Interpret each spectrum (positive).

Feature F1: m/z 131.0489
103.055	100	C8H7+ (loss of CO)
105.045	96
95.050	38
77.039	31	C6H5+ (loss of C3H2O)
102.046	11	C8H6+•
97.005	8
106.048	6
131.051	5	C9H7O+ (precursor)
Interpretation: The ion is C9H7O+. Confidence 1.00. RT 198 s.

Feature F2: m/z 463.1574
287.125	100	C15H20NaO4+ (loss of C6H8O6)
463.158	67	C21H28NaO10+ (precursor)
151.075	21	C9H11O2+
288.129	17
199.022	8	C6H8NaO6+
339.113	6
152.079	5
321.103	4
235.171	4
285.107	3
Interpretation: Ion C21H28NaO10+, likely [M+Na]+ of C21H28O10; structure open. Likely class: Organooxygen compounds. This ion alone may not settle the call. Confidence 0.93. RT 224 s.

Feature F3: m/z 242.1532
167.085	100	C13H11+ (loss of C3H9NO)
165.070	20	C13H9+ (loss of C3H11NO)
152.062	20	C12H8+•
168.088	12
166.076	11
153.064	3
128.062	1
85.028	1
Interpretation: The ion is C16H20NO+. Likely class: Benzene and substituted derivatives. Confidence 1.00. RT 238 s.

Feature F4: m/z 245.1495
132.065	100	C5H10NO3+ (loss of C6H11NO)
86.060	31	C4H8NO+ (loss of C7H13NO3)
86.097	29	C5H12N+ (loss of C6H9NO4)
84.045	24	C4H6NO+ (loss of C7H15NO3)
181.097	14
184.096	11
72.083	7
133.067	6
130.050	5
125.071	5
Interpretation: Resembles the [M+H]+ spectrum of H-Ile-Pro-OH (CCC(C)C(N)C(=O)N1CCCC1C(=O)O, m/z 229.1547); the precursor differs by +O. (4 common, 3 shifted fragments) That gives C11H20N2O4 ([M+H]+). The formula is firmer than the structure. RT 27 s.

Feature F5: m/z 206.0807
103.054	100	C8H7+ (loss of C3H5NO3)
131.049	95	C9H7O+ (loss of C2H5NO2)
174.985	17
132.053	8
105.045	8
104.057	6
84.960	6
184.969	4
95.050	4
156.974	4
Interpretation: [M+H]+, C11H11NO3, O=C(O)CN=C(O)C=Cc1ccccc1, N-Cinnamoylglycine [level 2]. RT 200 s.

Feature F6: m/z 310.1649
85.029	100	C4H5O2+
121.065	95	C8H9O+ (loss of C8H15NO4)
310.165	23	C16H24NO5+ (precursor)
144.102	17	C7H14NO2+ (loss of C9H10O3)
122.069	9
133.102	7	C10H13+ (loss of C6H11NO5)
251.092	7	C13H15O5+ (loss of C3H9N)
151.113	5	C10H15O+ (loss of C6H9NO4)
130.066	4
109.103	4
Interpretation: The ion is C16H24NO5+. Confidence 0.99. RT 170 s.

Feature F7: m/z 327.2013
89.060	100	C4H9O2+
133.087	63	C6H13O3+ (loss of C8H18O5)
154.087	21
85.028	16	C4H5O2+
152.071	15
130.065	14
177.113	14	C8H17O4+ (loss of C6H14O4)
199.023	12
312.012	11
217.038	10
Interpretation: [M+H]+ of C14H30O8: heptaethylene glycol, OCCOCCOCCOCCOCCOCCOCCO. Likely class: Organooxygen compounds. Confidence 1.00. RT 155 s.
Structure candidates for C14H30O8 [M+H]+, most likely first: heptaethylene glycol, OCCOCCOCCOCCOCCOCCOCCO (1.00) | other (0.00)

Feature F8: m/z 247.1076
170.060	100	C11H8NO+ (loss of C2H7NO2)
115.054	20	C9H7+ (loss of C4H8N2O3)
142.065	18	C10H8N+ (loss of C3H7NO3)
171.063	14
130.065	9	C9H8N+ (loss of C4H7NO3)
143.069	2
116.058	2
172.068	1
Interpretation: The ion is C13H15N2O3+. Confidence 0.98. RT 201 s.

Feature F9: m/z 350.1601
189.054	100	C11H9O3+ (loss of C7H15NO3)
159.044	51	C10H7O2+ (loss of C8H17NO4)
85.030	47
291.088	42	C15H15O6+ (loss of C3H9N)
131.048	18
161.059	13	C10H9O2+ (loss of C8H15NO4)
177.054	11	C10H9O3+ (loss of C8H15NO3)
190.058	10
103.055	8	C8H7+
144.101	8
Interpretation: The ion is C18H24NO6+. Confidence 0.92. RT 217 s.

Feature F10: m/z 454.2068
278.174	100	C16H24NO3+ (loss of C6H8O6)
279.178	18
86.097	14	C5H12N+
141.018	5	C6H5O4+
276.159	5	C16H22NO3+ (loss of C6H10O6)
168.137	4
193.085	3
149.059	3
260.164	3
280.179	2
Interpretation: Ion C22H32NO9+, likely [M+H]+ of C22H31NO9; structure open. Likely class: Organooxygen compounds. Confidence 0.99. RT 230 s.
Structure candidates for C22H31NO9 [M+H]+, most likely first: O=C(O)C1OC(Oc2cc(CCCCC(=O)N3CCCCC3)ccc2O)C(O)C(O)C1O (in silico) (0.12) | O=C(O)C1OC(Oc2ccc(CCCCC(=O)N3CCCCC3)cc2O)C(O)C(O)C1O (in silico) (0.10) | other (0.78)

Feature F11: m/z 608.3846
170.060	100	C11H8NO+
133.087	72	C6H13O3+
89.060	38	C4H9O2+
177.113	26	C8H17O4+
591.359	17	C26H55O14+ (loss of NH3)
337.103	16
245.092	16
435.081	13
171.063	10
369.157	9
Interpretation: The ion is C26H58NO14+. Likely class: Organooxygen compounds. Confidence 1.00. RT 204 s.

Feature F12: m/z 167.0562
124.051	100	C5H6N3O+ (loss of HNCO)
167.057	38	C6H7N4O2+ (precursor)
149.046	20	C6H5N4O+ (loss of H2O)
150.030	17	C6H4N3O2+ (loss of NH3)
125.052	9
96.056	8	C4H6N3+ (loss of C2HNO2)
96.067	5
142.060	5
135.031	5	C5H3N4O+ (loss of CH4O)
95.059	5
Interpretation: Ion C6H7N4O2+, likely [M+H]+ of C6H6N4O2; structure open. Confidence 0.96. RT 24 s.
Structure candidates for C6H6N4O2 [M+H]+, most likely first: 7-methylxanthine, Cn1cnc2nc(O)nc(O)c21 (0.12) | Cn1c(O)nc(O)c2ncnc1-2 (in silico) (0.05) | other (0.83)

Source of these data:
Sample origin: Homo sapiens
Mass spectrometer: impact
Method: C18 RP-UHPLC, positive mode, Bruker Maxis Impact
Material: Urine
Clinical group: non-type 1 diabetes
Study: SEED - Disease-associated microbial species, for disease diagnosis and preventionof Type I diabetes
